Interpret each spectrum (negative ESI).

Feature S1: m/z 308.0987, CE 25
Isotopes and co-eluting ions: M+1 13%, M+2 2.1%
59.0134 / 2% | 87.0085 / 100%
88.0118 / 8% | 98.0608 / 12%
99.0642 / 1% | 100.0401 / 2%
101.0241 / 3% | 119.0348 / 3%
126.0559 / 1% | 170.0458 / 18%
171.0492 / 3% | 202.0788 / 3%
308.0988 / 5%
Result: C11H19NO9, seen as [M-H]-. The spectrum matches N-acetylneuraminate, CC(O)=NC1C(O)CC(O)(C(=O)O)OC1C(O)C(O)CO (MSI level 2). Ambiguous: Aceneuramic acid (CC(=O)NC(C(O)CC(=O)C(=O)O)C(O)C(O)C(O)CO) fits too. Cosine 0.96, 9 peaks. Elutes at 167 s.
Fragment ions: 59.0134 C2H3O2-; 87.0085 C3H3O3-; 98.0608 C5H8NO-; 100.0401 C4H6NO2-; 101.0241 C4H5O3-; 119.0348 C4H7O4-; 126.0559 C6H8NO2-; 170.0458 C7H8NO4-; 308.0988 C11H18NO9- (precursor)

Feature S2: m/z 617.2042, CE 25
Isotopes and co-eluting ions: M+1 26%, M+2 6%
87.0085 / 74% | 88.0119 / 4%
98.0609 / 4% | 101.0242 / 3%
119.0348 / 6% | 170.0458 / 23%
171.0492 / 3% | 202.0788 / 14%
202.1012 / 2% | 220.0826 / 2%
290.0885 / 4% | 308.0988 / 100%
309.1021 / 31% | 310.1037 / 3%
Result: Ion formula C22H37N2O18-; adduct and structure open. Confidence 0.99. Elutes at 169 s.
Fragment ions: 87.0085 C3H3O3-; 119.0348 C4H7O4-; 170.0458 C7H8NO4-; 290.0885 C11H16NO8-; 308.0988 C11H18NO9-

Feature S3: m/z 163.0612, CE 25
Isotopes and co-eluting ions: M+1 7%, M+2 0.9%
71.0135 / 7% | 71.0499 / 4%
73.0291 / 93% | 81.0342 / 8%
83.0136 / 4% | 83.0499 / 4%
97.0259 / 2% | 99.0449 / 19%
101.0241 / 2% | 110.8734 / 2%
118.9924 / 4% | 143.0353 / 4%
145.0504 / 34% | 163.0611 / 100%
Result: Ion formula C6H11O5-; adduct and structure open. Confidence 1.00. Elutes at 175 s.
Fragment ions: 71.0135 C3H3O2- (C3H8O3 lost); 71.0499 C4H7O- (C2H4O4 lost); 73.0291 C3H5O2- (C3H6O3 lost); 81.0342 C5H5O- (CH6O4 lost); 83.0136 C4H3O2- (C2H8O3 lost); 83.0499 C5H7O- (CH4O4 lost); 99.0449 C5H7O2- (CH2O2 + H2O lost); 145.0504 C6H9O4- (H2O lost); 163.0611 C6H11O5- (precursor)

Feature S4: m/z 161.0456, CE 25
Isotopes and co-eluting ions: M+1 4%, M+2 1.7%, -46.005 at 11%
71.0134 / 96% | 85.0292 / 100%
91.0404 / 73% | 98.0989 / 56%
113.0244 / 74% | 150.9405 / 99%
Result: Ion formula C6H9O5-; adduct and structure open. Confidence 1.00. Elutes at 132 s.
Fragment ions: 71.0134 C3H3O2- (C3H6O3 lost); 85.0292 C4H5O2- (C2H4O3 lost); 91.0404 C3H7O3- (C3H2O2 lost); 113.0244 C5H5O3- (CH4O2 lost)

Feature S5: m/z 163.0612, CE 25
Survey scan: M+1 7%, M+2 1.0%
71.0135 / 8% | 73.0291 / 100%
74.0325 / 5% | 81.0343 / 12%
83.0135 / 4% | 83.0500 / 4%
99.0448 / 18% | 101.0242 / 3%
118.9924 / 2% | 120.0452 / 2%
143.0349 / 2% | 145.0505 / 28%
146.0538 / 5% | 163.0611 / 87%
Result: Ion formula C6H11O5-; adduct and structure open. Confidence 1.00. Elutes at 193 s.
Fragment ions: 71.0135 C3H3O2- (C3H8O3 lost); 73.0291 C3H5O2- (C3H6O3 lost); 81.0343 C5H5O- (CH6O4 lost); 83.0135 C4H3O2- (C2H8O3 lost); 99.0448 C5H7O2- (CH2O2 + H2O lost); 145.0505 C6H9O4- (H2O lost); 163.0611 C6H11O5- (precursor)

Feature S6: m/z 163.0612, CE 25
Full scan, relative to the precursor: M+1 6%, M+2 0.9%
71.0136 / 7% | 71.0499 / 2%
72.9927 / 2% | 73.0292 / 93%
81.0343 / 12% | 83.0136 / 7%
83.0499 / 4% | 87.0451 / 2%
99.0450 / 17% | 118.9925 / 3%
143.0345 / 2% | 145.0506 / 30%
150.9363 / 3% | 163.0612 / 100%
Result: Ion formula C6H11O5-; adduct and structure open. Confidence 1.00. Elutes at 184 s.
Fragment ions: 71.0136 C3H3O2- (C3H8O3 lost); 73.0292 C3H5O2- (C3H6O3 lost); 81.0343 C5H5O- (CH6O4 lost); 83.0136 C4H3O2- (C2H8O3 lost); 83.0499 C5H7O- (CH4O4 lost); 99.0450 C5H7O2- (CH2O2 + H2O lost); 145.0506 C6H9O4- (H2O lost); 163.0612 C6H11O5- (precursor)

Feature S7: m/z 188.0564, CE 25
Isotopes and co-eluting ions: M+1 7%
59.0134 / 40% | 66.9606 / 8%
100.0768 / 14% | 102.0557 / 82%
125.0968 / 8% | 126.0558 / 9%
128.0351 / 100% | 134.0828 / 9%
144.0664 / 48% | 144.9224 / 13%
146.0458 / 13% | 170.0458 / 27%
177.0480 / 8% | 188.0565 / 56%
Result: Level 2: N-acetyl-dl-glutamic acid | C7H11NO5 | [M-H]- | CC(O)=NC(CCC(=O)O)C(=O)O. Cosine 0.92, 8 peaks. Elutes at 277 s.
Fragment ions: 59.0134 C2H3O2- acetate or sugar cross-ring ion; 100.0768 C5H10NO- (C2O4 lost); 102.0557 C4H8NO2- (C3H2O3 lost); 126.0558 C6H8NO2- (CH2O3 lost); 128.0351 C5H6NO3- (piece *CC(N=C(C)O)C(=O)O); 144.0664 C6H10NO3- (CO2 lost); 146.0458 C5H8NO4- (C2H2O lost); 170.0458 C7H8NO4- (H2O lost); 188.0565 C7H10NO5- (precursor)

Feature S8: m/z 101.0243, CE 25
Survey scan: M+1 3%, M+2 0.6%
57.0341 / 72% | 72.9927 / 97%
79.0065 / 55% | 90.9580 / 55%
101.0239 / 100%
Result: Ion formula C4H5O3-; adduct and structure open. Confidence 0.99. Elutes at 133 s.
Fragment ions: 57.0341 C3H5O- (CO2 lost); 72.9927 C2HO3- (C2H4 lost); 101.0239 C4H5O3- (precursor)

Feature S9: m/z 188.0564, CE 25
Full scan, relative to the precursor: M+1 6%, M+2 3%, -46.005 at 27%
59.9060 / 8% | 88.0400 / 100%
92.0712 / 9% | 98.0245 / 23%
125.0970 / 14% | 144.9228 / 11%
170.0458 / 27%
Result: Ion formula C7H10NO5-; adduct and structure open. Confidence 1.00. Elutes at 408 s.
Fragment ions: 88.0400 C3H6NO2-; 98.0245 C4H4NO2- (C3H6O3 lost); 170.0458 C7H8NO4- (H2O lost)

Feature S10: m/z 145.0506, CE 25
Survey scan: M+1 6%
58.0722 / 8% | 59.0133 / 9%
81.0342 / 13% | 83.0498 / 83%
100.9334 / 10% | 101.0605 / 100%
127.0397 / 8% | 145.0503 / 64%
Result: Ion formula C6H9O4-; adduct and structure open. Confidence 1.00. Elutes at 698 s.
Fragment ions: 59.0133 C2H3O2- (C4H6O2 lost); 81.0342 C5H5O- (CH2O2 + H2O lost); 83.0498 C5H7O- (CH2O3 lost); 101.0605 C5H9O2- (CO2 lost); 127.0397 C6H7O3- (H2O lost); 145.0503 C6H9O4- (precursor)

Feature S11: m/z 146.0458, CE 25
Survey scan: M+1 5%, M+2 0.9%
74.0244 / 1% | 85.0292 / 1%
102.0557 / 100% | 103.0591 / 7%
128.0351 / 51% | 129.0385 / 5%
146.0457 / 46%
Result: Ion formula C5H8NO4-; adduct and structure open. Confidence 1.00. Elutes at 123 s.
Fragment ions: 102.0557 C4H8NO2- (CO2 lost); 128.0351 C5H6NO3- (H2O lost); 146.0457 C5H8NO4- (precursor)

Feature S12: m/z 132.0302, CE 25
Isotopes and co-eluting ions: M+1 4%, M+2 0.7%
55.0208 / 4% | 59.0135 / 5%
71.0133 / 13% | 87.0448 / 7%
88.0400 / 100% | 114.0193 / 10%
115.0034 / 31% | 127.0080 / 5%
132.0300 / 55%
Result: Best structure, with high confidence: Aspartic acid, NC(CC(=O)O)C(=O)O (C4H7NO4, [M-H]-). Class: Carboxylic acids and derivatives. Confidence 0.97. Elutes at 131 s.
Candidates for C4H7NO4 [M-H]-, with the chance of each: Aspartic acid, NC(CC(=O)O)C(=O)O 0.97; not listed 0.03
Fragment ions: 59.0135 C2H3O2- acetate or sugar cross-ring ion; 71.0133 C3H3O2- (CH3NO2 lost); 88.0400 C3H6NO2- (CO2 lost); 114.0193 C4H4NO3- (H2O lost); 115.0034 C4H3O4- (NH3 lost); 132.0300 C4H6NO4- (precursor)

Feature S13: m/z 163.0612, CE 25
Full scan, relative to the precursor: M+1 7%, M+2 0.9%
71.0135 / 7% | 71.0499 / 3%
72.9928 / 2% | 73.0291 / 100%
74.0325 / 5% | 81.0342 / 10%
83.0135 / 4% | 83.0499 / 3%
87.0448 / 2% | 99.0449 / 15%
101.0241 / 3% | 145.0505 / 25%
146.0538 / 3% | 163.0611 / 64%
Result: Ion formula C6H11O5-; adduct and structure open. Confidence 1.00. Elutes at 204 s.
Fragment ions: 71.0135 C3H3O2- (C3H8O3 lost); 73.0291 C3H5O2- (C3H6O3 lost); 81.0342 C5H5O- (CH6O4 lost); 83.0135 C4H3O2- (C2H8O3 lost); 99.0449 C5H7O2- (CH2O2 + H2O lost); 145.0505 C6H9O4- (H2O lost); 163.0611 C6H11O5- (precursor)

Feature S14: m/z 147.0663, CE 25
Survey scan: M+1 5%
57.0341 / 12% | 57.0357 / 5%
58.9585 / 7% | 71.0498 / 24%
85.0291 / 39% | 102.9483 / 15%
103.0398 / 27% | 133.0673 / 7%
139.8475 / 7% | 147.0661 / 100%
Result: C6H11O4-; most likely C6H12O4 as [M-H]-. No structure assigned. Confidence 0.93. Elutes at 467 s.
Fragment ions: 57.0341 C3H5O- (C3H6O3 lost); 71.0498 C4H7O- (C2H4O3 lost); 85.0291 C4H5O2- (C2H6O2 lost); 103.0398 C4H7O3- (C2H4O lost); 147.0661 C6H11O4- (precursor)

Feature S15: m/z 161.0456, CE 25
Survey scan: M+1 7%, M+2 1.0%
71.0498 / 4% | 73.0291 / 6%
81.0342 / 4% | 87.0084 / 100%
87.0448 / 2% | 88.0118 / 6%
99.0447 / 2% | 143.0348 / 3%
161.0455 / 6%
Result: Ion formula C6H9O5-; adduct and structure open. Confidence 1.00. Elutes at 218 s.
Fragment ions: 71.0498 C4H7O- (C2H2O4 lost); 73.0291 C3H5O2- (C3H4O3 lost); 87.0084 C3H3O3- (C3H6O2 lost); 161.0455 C6H9O5- (precursor)

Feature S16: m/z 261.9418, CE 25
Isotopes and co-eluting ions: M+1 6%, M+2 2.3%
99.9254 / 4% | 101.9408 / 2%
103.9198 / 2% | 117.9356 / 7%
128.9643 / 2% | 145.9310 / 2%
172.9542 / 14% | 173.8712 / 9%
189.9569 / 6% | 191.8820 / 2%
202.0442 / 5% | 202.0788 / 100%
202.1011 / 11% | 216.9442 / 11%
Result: Unassigned. Elutes at 268 s.

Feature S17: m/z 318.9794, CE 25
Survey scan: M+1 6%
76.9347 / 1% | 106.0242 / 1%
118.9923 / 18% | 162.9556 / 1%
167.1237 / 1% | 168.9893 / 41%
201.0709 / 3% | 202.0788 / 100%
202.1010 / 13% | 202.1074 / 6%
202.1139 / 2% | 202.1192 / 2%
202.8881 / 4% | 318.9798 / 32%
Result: No confident match or formula. Elutes at 288 s.

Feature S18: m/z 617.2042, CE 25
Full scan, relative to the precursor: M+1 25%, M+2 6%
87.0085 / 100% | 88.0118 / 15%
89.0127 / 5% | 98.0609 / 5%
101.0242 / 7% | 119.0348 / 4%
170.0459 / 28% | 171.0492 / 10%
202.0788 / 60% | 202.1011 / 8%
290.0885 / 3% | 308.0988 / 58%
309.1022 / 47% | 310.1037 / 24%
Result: Ion formula C22H37N2O18-; adduct and structure open. Confidence 0.99. Elutes at 169 s.
Fragment ions: 87.0085 C3H3O3-; 98.0609 C5H8NO-; 101.0242 C4H5O3-; 119.0348 C4H7O4-; 170.0459 C7H8NO4-; 308.0988 C11H18NO9-; 309.1022 C21H13N2O-; 310.1037 C15H18O7-•

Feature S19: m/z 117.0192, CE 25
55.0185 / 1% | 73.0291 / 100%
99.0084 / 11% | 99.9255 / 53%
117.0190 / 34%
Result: C4H5O4-; most likely C4H6O4 as [M-H]-. No structure assigned. Confidence 0.99. Elutes at 270 s.
Candidates for C4H6O4 [M-H]-, with the chance of each: Succinic acid, O=C(O)CCC(=O)O 0.38; not listed 0.62
Fragment ions: 73.0291 C3H5O2- (CO2 lost); 99.0084 C4H3O3- (H2O lost); 117.0190 C4H5O4- (precursor)

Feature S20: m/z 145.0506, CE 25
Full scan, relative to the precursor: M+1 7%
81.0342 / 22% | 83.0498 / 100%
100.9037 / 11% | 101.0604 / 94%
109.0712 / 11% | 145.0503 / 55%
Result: Ion formula C6H9O4-; adduct and structure open. Class: Fatty Acyls. Confidence 1.00. Elutes at 690 s.
Fragment ions: 81.0342 C5H5O- (CH2O2 + H2O lost); 83.0498 C5H7O- (CH2O3 lost); 101.0604 C5H9O2- (CO2 lost); 145.0503 C6H9O4- (precursor)

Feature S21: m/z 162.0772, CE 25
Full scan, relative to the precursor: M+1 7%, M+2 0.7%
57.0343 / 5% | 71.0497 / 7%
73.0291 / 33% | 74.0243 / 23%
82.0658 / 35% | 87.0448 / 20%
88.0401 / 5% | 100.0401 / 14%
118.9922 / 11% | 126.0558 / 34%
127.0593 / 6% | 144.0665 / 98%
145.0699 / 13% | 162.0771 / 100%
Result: Ion formula C6H12NO4-; adduct and structure open. Confidence 1.00. Elutes at 124 s.
Fragment ions: 57.0343 C3H5O-; 71.0497 C4H7O- (C2H5NO3 lost); 73.0291 C3H5O2- (C3H7NO2 lost); 74.0243 C2H4NO2- (C4H8O2 lost); 82.0658 C5H8N- (CH4O4 lost); 87.0448 C4H7O2- (C2H5NO2 lost); 88.0401 C3H6NO2- (C3H6O2 lost); 100.0401 C4H6NO2- (C2H6O2 lost); 126.0558 C6H8NO2- (2 H2O lost); 144.0665 C6H10NO3- (H2O lost); 162.0771 C6H12NO4- (precursor)

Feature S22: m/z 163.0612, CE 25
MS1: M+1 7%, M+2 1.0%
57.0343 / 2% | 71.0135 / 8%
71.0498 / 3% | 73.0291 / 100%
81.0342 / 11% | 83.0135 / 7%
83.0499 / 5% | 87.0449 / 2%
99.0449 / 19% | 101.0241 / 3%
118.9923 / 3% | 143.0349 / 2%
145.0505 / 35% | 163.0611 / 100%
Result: Ion formula C6H11O5-; adduct and structure open. Confidence 1.00. Elutes at 193 s.
Fragment ions: 71.0135 C3H3O2- (C3H8O3 lost); 73.0291 C3H5O2- (C3H6O3 lost); 81.0342 C5H5O- (CH6O4 lost); 83.0135 C4H3O2- (C2H8O3 lost); 83.0499 C5H7O- (CH4O4 lost); 99.0449 C5H7O2- (CH2O2 + H2O lost); 145.0505 C6H9O4- (H2O lost); 163.0611 C6H11O5- (precursor)

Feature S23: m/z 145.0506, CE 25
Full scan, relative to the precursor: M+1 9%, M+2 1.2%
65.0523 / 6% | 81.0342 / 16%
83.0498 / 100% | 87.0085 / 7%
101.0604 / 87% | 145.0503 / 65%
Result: Ion formula C6H9O4-; adduct and structure open. Confidence 1.00. Elutes at 715 s.
Fragment ions: 81.0342 C5H5O- (CH2O2 + H2O lost); 83.0498 C5H7O- (CH2O3 lost); 87.0085 C3H3O3- (C3H6O lost); 101.0604 C5H9O2- (CO2 lost); 145.0503 C6H9O4- (precursor)

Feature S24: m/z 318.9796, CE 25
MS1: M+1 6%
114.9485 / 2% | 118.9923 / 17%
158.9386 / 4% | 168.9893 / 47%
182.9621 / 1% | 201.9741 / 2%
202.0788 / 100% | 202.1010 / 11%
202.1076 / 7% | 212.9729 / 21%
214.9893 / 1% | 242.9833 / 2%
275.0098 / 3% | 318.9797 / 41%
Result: Unassigned. Elutes at 150 s.

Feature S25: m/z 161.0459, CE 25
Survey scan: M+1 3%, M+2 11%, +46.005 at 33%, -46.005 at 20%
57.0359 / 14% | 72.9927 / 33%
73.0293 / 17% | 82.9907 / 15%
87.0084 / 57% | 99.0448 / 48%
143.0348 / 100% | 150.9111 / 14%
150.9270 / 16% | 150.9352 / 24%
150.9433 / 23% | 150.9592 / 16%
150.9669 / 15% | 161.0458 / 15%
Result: Ion formula C6H9O5-; adduct and structure open. Confidence 0.95. Elutes at 206 s.
Fragment ions: 72.9927 C2HO3- (C4H8O2 lost); 73.0293 C3H5O2- (C3H4O3 lost); 87.0084 C3H3O3- (C3H6O2 lost); 99.0448 C5H7O2- (CH2O3 lost); 143.0348 C6H7O4- (H2O lost); 161.0458 C6H9O5- (precursor)

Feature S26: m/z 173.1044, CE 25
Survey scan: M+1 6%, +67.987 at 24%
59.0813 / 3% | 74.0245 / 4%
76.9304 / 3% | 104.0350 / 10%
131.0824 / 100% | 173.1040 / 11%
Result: C6H13N4O2-; most likely C6H14N4O2 as [M-H]-. No structure assigned. Confidence 0.96. Elutes at 112 s.
Candidates for C6H14N4O2 [M-H]-, with the chance of each: Arginine, NC(N)=NCCCC(N)C(=O)O 0.15; not listed 0.85
Fragment ions: 74.0245 C2H4NO2- (C4H9N3 lost); 131.0824 C5H11N2O2- (CH2N2 lost); 173.1040 C6H13N4O2- (precursor)

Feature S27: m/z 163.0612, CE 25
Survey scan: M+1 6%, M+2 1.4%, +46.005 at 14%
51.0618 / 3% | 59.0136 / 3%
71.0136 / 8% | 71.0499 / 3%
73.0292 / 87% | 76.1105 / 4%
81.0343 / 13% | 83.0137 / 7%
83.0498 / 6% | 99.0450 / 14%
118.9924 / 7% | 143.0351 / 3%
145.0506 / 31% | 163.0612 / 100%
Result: Ion formula C6H11O5-; adduct and structure open. Confidence 1.00. Elutes at 161 s.
Fragment ions: 71.0136 C3H3O2- (C3H8O3 lost); 73.0292 C3H5O2- (C3H6O3 lost); 81.0343 C5H5O- (CH6O4 lost); 83.0137 C4H3O2- (C2H8O3 lost); 83.0498 C5H7O- (CH4O4 lost); 99.0450 C5H7O2- (CH2O2 + H2O lost); 145.0506 C6H9O4- (H2O lost); 163.0612 C6H11O5- (precursor)

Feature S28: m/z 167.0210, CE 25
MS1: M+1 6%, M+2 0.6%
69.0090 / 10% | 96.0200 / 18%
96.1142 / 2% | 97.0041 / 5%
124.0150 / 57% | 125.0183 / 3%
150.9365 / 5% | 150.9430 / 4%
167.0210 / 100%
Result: Ion formula C5H3N4O3-; adduct and structure open. Confidence 0.92. Elutes at 210 s.
Fragment ions: 69.0090 C2HN2O- (C3H2N2O2 lost); 96.0200 C3H2N3O- (C2HNO2 lost); 97.0041 C3HN2O2- (C2H2N2O lost); 124.0150 C4H2N3O2- (HNCO lost); 167.0210 C5H3N4O3- (precursor)

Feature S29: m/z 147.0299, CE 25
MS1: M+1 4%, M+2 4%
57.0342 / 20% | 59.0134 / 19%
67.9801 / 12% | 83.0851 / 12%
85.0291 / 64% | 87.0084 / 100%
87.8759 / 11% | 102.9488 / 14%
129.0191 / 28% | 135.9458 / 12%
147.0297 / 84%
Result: Ion formula C5H7O5-; adduct and structure open. Confidence 1.00. Elutes at 297 s.
Fragment ions: 57.0342 C3H5O- (C2H2O4 lost); 59.0134 C2H3O2- (C3H4O3 lost); 85.0291 C4H5O2- (CH2O3 lost); 87.0084 C3H3O3- (C2H4O2 lost); 129.0191 C5H5O4- (H2O lost); 147.0297 C5H7O5- (precursor)

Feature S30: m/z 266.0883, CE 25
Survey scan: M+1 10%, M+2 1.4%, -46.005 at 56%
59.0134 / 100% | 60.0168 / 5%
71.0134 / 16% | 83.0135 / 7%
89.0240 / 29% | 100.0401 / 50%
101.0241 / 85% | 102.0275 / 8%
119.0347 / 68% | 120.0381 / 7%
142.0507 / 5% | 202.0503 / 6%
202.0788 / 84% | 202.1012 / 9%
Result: Ion formula C9H16NO8-; adduct and structure open. Confidence 1.00. Elutes at 134 s.
Fragment ions: 59.0134 C2H3O2-; 71.0134 C3H3O2-; 83.0135 C4H3O2-; 89.0240 C3H5O3-; 100.0401 C4H6NO2-; 101.0241 C4H5O3-; 119.0347 C4H7O4-; 142.0507 C6H8NO3-

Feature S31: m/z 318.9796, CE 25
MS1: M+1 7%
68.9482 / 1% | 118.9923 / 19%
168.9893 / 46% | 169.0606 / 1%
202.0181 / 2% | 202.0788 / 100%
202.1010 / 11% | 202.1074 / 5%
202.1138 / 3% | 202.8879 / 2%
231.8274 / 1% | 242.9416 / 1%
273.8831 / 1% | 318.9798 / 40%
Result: No confident match or formula. Elutes at 242 s.

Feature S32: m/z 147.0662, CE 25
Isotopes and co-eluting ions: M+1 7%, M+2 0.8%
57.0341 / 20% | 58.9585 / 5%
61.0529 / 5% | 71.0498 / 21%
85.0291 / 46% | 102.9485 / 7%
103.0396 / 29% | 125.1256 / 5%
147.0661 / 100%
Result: C6H11O4-; most likely C6H12O4 as [M-H]-. No structure assigned. Confidence 0.94. Elutes at 474 s.
Fragment ions: 57.0341 C3H5O- (C3H6O3 lost); 71.0498 C4H7O- (C2H4O3 lost); 85.0291 C4H5O2- (C2H6O2 lost); 103.0396 C4H7O3- (C2H4O lost); 147.0661 C6H11O4- (precursor)

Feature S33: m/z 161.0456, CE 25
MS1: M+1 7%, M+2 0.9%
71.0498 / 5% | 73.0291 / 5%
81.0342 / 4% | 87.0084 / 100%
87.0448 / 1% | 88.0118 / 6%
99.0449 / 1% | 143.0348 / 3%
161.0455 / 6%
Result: Ion formula C6H9O5-; adduct and structure open. Confidence 1.00. Elutes at 227 s.
Fragment ions: 71.0498 C4H7O- (C2H2O4 lost); 73.0291 C3H5O2- (C3H4O3 lost); 81.0342 C5H5O- (CH4O4 lost); 87.0084 C3H3O3- (C3H6O2 lost); 161.0455 C6H9O5- (precursor)

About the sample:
Organism or sample type: Homo sapiens
MS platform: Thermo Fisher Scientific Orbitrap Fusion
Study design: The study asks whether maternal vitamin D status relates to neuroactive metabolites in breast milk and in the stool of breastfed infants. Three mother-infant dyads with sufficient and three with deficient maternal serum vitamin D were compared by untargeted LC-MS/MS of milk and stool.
Preparation in this study: Milk and stool extracted with ice-cold methanol (stool in methanol:water 1:1, bead-beaten), diluted 1:10; reversed-phase Luna C18 LC, Orbitrap Fusion, positive and negative mode, 120,000 resolution.
Clinical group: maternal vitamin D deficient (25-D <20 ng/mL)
Extract: methanol
Material: infant stool
Sample: chromatography: Reversed phase; Phenomenex Luna C18 (100 mm x 1 mm, 3-micron, 100 angstrom Pore)
Data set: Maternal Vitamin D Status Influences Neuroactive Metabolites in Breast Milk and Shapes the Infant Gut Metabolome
